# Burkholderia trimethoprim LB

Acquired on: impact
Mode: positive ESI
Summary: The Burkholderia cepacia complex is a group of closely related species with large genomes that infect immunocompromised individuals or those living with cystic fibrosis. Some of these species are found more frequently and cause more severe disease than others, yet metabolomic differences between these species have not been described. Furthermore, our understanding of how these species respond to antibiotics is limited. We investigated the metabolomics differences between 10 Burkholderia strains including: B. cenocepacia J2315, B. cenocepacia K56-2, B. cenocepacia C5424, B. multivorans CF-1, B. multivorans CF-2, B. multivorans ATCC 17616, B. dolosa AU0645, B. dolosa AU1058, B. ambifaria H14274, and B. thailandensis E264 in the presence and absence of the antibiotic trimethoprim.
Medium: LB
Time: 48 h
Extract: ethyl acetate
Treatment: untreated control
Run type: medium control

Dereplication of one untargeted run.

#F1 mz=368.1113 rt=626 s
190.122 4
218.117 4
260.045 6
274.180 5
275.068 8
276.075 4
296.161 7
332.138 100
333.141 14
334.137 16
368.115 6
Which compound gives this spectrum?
No confident match or formula.

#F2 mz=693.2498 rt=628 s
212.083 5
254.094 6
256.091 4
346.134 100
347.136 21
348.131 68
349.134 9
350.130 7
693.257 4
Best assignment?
No annotation.

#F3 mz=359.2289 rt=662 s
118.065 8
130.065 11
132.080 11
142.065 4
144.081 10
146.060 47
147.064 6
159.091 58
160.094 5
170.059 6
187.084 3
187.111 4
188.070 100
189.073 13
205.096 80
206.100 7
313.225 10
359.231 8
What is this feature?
C10:0 N-Acyl Tryptophan, CCCCCCCCCC(=O)NC(Cc1c[nH]c2ccccc12)C(=O)O; C21H30N2O3, [M+H]+. No standard was run. Likely class: Carboxylic acids and derivatives.
Possible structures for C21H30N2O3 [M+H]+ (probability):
C10:0 N-Acyl Tryptophan, CCCCCCCCCC(=O)NC(Cc1c[nH]c2ccccc12)C(=O)O 0.91
not listed 0.09
Peak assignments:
118.065 C8H8N+
130.065 C9H8N+ indolylmethyl (quinolinium)
132.080 C9H10N+
142.065 C10H8N+
144.081 C10H10N+
146.060 C9H8NO+
159.091 C10H11N2+ tryptophan immonium
170.059 C11H8NO+
187.111 C13H15O+
188.070 C11H10NO2+
205.096 C11H13N2O2+
359.231 precursor

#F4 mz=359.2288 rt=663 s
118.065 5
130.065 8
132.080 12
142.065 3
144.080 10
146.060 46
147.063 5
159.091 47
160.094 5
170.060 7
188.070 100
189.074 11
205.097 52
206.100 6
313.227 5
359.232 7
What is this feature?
C10:0 N-Acyl Tryptophan, CCCCCCCCCC(=O)NC(Cc1c[nH]c2ccccc12)C(=O)O; C21H30N2O3, [M+H]+. No standard was run. Likely class: Carboxylic acids and derivatives.
Possible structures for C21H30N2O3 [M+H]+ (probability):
C10:0 N-Acyl Tryptophan, CCCCCCCCCC(=O)NC(Cc1c[nH]c2ccccc12)C(=O)O 0.91
not listed 0.09
Peak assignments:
118.065 C8H8N+
130.065 C9H8N+ indolylmethyl (quinolinium)
132.080 C9H10N+
144.080 C10H10N+
146.060 C9H8NO+
159.091 C10H11N2+ tryptophan immonium
170.060 C11H8NO+
188.070 C11H10NO2+
205.097 C11H13N2O2+
313.227 C20H29N2O+ (loss of CH2O2)
359.232 precursor

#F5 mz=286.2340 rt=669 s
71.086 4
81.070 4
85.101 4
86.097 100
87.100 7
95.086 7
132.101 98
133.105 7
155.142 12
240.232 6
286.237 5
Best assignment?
Composition C16H32NO3+; not identified further.
Peak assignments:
81.070 C6H9+
85.101 C6H13+
86.097 C5H12N+
95.086 C7H11+
132.101 C6H14NO2+
155.142 C10H19O+
240.232 C15H30NO+ (loss of CH2O2)
286.237 precursor

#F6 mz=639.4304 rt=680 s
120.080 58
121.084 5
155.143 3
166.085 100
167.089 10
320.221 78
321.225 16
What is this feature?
Composition C38H59N2O6+; not identified further. Likely class: Carboxylic acids and derivatives.
Peak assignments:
120.080 C8H10N+
166.085 C9H12NO2+
320.221 C19H30NO3+

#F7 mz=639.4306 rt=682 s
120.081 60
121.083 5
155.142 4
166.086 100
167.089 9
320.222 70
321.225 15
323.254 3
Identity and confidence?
Composition C38H59N2O6+; not identified further.
Peak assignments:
120.081 C8H10N+
166.086 C9H12NO2+
320.222 C19H30NO3+

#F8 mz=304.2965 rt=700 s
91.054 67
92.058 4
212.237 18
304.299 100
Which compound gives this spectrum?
[M]+ of C21H38N: Benzododecinium, CCCCCCCCCCCC[N+](C)(C)Cc1ccccc1, or an isomer much like it. Likely class: Benzene and substituted derivatives.
Possible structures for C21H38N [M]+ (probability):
Benzododecinium, CCCCCCCCCCCC[N+](C)(C)Cc1ccccc1 0.97
not listed 0.03
Peak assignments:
91.054 C7H7+
212.237 C14H30N+ (loss of C7H8)
304.299 precursor

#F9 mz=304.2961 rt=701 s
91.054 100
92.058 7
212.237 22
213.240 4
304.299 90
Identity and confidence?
[M]+ of C21H38N: Benzododecinium, CCCCCCCCCCCC[N+](C)(C)Cc1ccccc1, or an isomer much like it. Likely class: Benzene and substituted derivatives.
Possible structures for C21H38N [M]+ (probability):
Benzododecinium, CCCCCCCCCCCC[N+](C)(C)Cc1ccccc1 0.96
not listed 0.04
Peak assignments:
91.054 C7H7+
212.237 C14H30N+ (loss of C7H8)
304.299 precursor

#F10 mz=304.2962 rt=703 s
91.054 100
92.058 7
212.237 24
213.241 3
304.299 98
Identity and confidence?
[M]+ of C21H38N: Benzododecinium, CCCCCCCCCCCC[N+](C)(C)Cc1ccccc1, or an isomer much like it. Likely class: Benzene and substituted derivatives.
Possible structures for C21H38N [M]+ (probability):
Benzododecinium, CCCCCCCCCCCC[N+](C)(C)Cc1ccccc1 0.97
not listed 0.03
Peak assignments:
91.054 C7H7+
212.237 C14H30N+ (loss of C7H8)
304.299 precursor

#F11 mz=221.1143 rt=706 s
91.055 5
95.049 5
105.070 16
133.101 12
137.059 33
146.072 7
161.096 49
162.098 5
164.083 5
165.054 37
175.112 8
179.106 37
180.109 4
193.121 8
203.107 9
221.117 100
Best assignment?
Likely formula C13H16O3 ([M+H]+, ion C13H17O3+).
Possible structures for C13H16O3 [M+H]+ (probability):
CC(=O)C=CC12OC1(C)C=CC(=O)C2(C)C 0.29
7-tert-butyl-1-oxaspiro[4.5]deca-6,9-diene-2,8-dione, CC(C)(C)C1=CC2(C=CC1=O)CCC(=O)O2 0.05
not listed 0.66
Peak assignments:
91.055 C7H7+
95.049 C6H7O+
105.070 C8H9+
133.101 C10H13+ (loss of C3H4O3)
137.059 C8H9O2+ (loss of C5H8O)
146.072 C10H10O+•
161.096 C11H13O+ (loss of C2H4O2)
164.083 C10H12O2+•
165.054 C9H9O3+ (loss of C4H8)
175.112 C12H15O+ (loss of CH2O2)
179.106 C11H15O2+ (loss of C2H2O)
193.121 C12H17O2+ (loss of CO)
203.107 C13H15O2+ (loss of H2O)
221.117 precursor

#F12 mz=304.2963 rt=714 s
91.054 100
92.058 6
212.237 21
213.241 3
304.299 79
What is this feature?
[M]+ of C21H38N: Benzododecinium, CCCCCCCCCCCC[N+](C)(C)Cc1ccccc1, or an isomer much like it. Likely class: Benzene and substituted derivatives.
Possible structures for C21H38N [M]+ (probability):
Benzododecinium, CCCCCCCCCCCC[N+](C)(C)Cc1ccccc1 0.96
not listed 0.04
Peak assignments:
91.054 C7H7+
212.237 C14H30N+ (loss of C7H8)
304.299 precursor

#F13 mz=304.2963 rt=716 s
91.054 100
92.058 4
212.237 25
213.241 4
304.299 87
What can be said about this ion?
[M]+ of C21H38N: Benzododecinium, CCCCCCCCCCCC[N+](C)(C)Cc1ccccc1, or an isomer much like it. Likely class: Benzene and substituted derivatives.
Possible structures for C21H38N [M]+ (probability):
Benzododecinium, CCCCCCCCCCCC[N+](C)(C)Cc1ccccc1 0.97
not listed 0.03
Peak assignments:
91.054 C7H7+
212.237 C14H30N+ (loss of C7H8)
304.299 precursor

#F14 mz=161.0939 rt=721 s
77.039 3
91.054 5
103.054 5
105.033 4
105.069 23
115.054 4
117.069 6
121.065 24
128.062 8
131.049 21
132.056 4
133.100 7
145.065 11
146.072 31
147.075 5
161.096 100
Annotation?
Composition C11H13O+; not identified further.
Peak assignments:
77.039 C6H5+ (loss of C5H8O)
91.054 C7H7+ (loss of C4H6O)
103.054 C8H7+ (loss of C3H6O)
105.033 C7H5O+ (loss of C4H8)
105.069 C8H9+ (loss of C3H4O)
115.054 C9H7+ (loss of C2H6O)
117.069 C9H9+ (loss of C2H4O)
121.065 C8H9O+ (loss of C3H4)
128.062 C10H8+•
131.049 C9H7O+ (loss of C2H6)
133.100 C10H13+ (loss of CO)
145.065 C10H9O+ (loss of CH4)
146.072 C10H10O+•
161.096 precursor

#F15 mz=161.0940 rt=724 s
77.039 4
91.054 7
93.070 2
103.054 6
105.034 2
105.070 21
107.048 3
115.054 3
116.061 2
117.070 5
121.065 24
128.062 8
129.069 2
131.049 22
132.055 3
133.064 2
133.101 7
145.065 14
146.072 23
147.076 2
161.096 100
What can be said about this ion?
Composition C11H13O+; not identified further.
Peak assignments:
77.039 C6H5+ (loss of C5H8O)
91.054 C7H7+ (loss of C4H6O)
93.070 C7H9+ (loss of C4H4O)
103.054 C8H7+ (loss of C3H6O)
105.070 C8H9+ (loss of C3H4O)
107.048 C7H7O+ (loss of C4H6)
115.054 C9H7+ (loss of C2H6O)
117.070 C9H9+ (loss of C2H4O)
121.065 C8H9O+ (loss of C3H4)
128.062 C10H8+•
129.069 C10H9+ (loss of CH4O)
131.049 C9H7O+ (loss of C2H6)
133.064 C9H9O+ (loss of C2H4)
133.101 C10H13+ (loss of CO)
145.065 C10H9O+ (loss of CH4)
146.072 C10H10O+•
161.096 precursor

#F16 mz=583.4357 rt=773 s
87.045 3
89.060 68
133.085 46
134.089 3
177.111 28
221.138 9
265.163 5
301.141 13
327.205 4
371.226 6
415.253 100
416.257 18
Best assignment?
Likely formula C30H62O10 ([M+H]+, ion C30H63O10+).
Possible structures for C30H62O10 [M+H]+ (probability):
Polidocanol, CCCCCCCCCCCCOCCOCCOCCOCCOCCOCCOCCOCCOCCO 0.30
CCCCCCCCCCC(C)OCCOCCOCCOCCOCCOCCOCCOCCOCCO (in silico) 0.03
not listed 0.67
Peak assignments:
89.060 C4H9O2+
133.085 C6H13O3+
177.111 C8H17O4+
221.138 C10H21O5+
265.163 C12H25O6+
371.226 C16H35O9+
415.253 C18H39O10+

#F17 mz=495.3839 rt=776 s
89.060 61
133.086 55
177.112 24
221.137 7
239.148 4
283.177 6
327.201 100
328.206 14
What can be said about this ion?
Likely formula C26H54O8 ([M+H]+, ion C26H55O8+).
Possible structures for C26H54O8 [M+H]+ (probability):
Dodecylheptaglycol, CCCCCCCCCCCCOCCOCCOCCOCCOCCOCCOCCO 0.45
CCCCCCCC(CCCC)OCCOCCOCCOCCOCCOCCOCCO 0.04
CCCCCCCCCCC(C)OCCOCCOCCOCCOCCOCCOCCO (in silico) 0.03
not listed 0.48
Peak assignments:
89.060 C4H9O2+
133.086 C6H13O3+
177.112 C8H17O4+
221.137 C10H21O5+
239.148 C10H23O6+
327.201 C14H31O8+

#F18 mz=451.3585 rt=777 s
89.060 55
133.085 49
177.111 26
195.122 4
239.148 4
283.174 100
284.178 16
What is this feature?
Likely formula C24H50O7 ([M+H]+, ion C24H51O7+). Likely class: Organooxygen compounds.
Possible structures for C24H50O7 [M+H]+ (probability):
Hexaethylene glycol monododecyl ether, CCCCCCCCCCCCOCCOCCOCCOCCOCCOCCO 0.28
CCCCCCCCCCC(C)OCCOCCOCCOCCOCCOCCO (in silico) 0.06
not listed 0.66
Peak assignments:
283.174 C12H27O7+

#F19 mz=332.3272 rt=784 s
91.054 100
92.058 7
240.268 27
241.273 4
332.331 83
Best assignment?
[M]+ of C23H42N: Benzyl-dimethyl-tetradecylammonium, CCCCCCCCCCCCCC[N+](C)(C)Cc1ccccc1, or an isomer much like it.
Possible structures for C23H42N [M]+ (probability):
Benzyl-dimethyl-tetradecylammonium, CCCCCCCCCCCCCC[N+](C)(C)Cc1ccccc1 0.94
not listed 0.06
Peak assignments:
91.054 C7H7+
240.268 C16H34N+ (loss of C7H8)
332.331 precursor

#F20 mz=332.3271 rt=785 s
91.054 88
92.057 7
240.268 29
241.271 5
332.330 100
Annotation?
[M]+ of C23H42N: Benzyl-dimethyl-tetradecylammonium, CCCCCCCCCCCCCC[N+](C)(C)Cc1ccccc1, or an isomer much like it. Likely class: Benzene and substituted derivatives.
Possible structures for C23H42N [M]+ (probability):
Benzyl-dimethyl-tetradecylammonium, CCCCCCCCCCCCCC[N+](C)(C)Cc1ccccc1 0.94
not listed 0.06
Peak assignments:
91.054 C7H7+
240.268 C16H34N+ (loss of C7H8)
332.330 precursor

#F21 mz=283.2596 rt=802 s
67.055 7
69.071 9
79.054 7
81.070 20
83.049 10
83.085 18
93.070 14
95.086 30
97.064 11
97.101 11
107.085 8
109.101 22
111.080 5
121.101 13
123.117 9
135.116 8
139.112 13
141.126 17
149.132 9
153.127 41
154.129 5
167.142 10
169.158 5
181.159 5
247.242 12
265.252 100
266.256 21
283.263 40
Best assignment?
Tentative composition C18H35O2+.
Possible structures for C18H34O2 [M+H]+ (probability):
18-hydroxyoctadec-10-en-9-one, CCCCCCCCC(=O)C=CCCCCCCCO 0.10
18-hydroxyoctadec-9-en-8-one, CCCCCCCC(=O)C=CCCCCCCCCO 0.03
1-hydroxyoctadec-10-en-9-one, CCCCCCCC=CC(=O)CCCCCCCCO 0.03
not listed 0.84
Peak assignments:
67.055 C5H7+
69.071 C5H9+
79.054 C6H7+
81.070 C6H9+
83.049 C5H7O+
83.085 C6H11+
93.070 C7H9+
95.086 C7H11+
97.064 C6H9O+
97.101 C7H13+
107.085 C8H11+
109.101 C8H13+
111.080 C7H11O+
121.101 C9H13+
123.117 C9H15+
135.116 C10H15+
139.112 C9H15O+
141.126 C9H17O+
149.132 C11H17+
153.127 C10H17O+
167.142 C11H19O+
169.158 C11H21O+
181.159 C12H21O+
247.242 C18H31+ (loss of 2 H2O)
265.252 C18H33O+ (loss of H2O)
283.263 precursor

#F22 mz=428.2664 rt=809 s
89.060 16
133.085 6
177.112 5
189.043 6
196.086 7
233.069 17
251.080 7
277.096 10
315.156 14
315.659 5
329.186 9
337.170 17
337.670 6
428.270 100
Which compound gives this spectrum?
Unassigned.
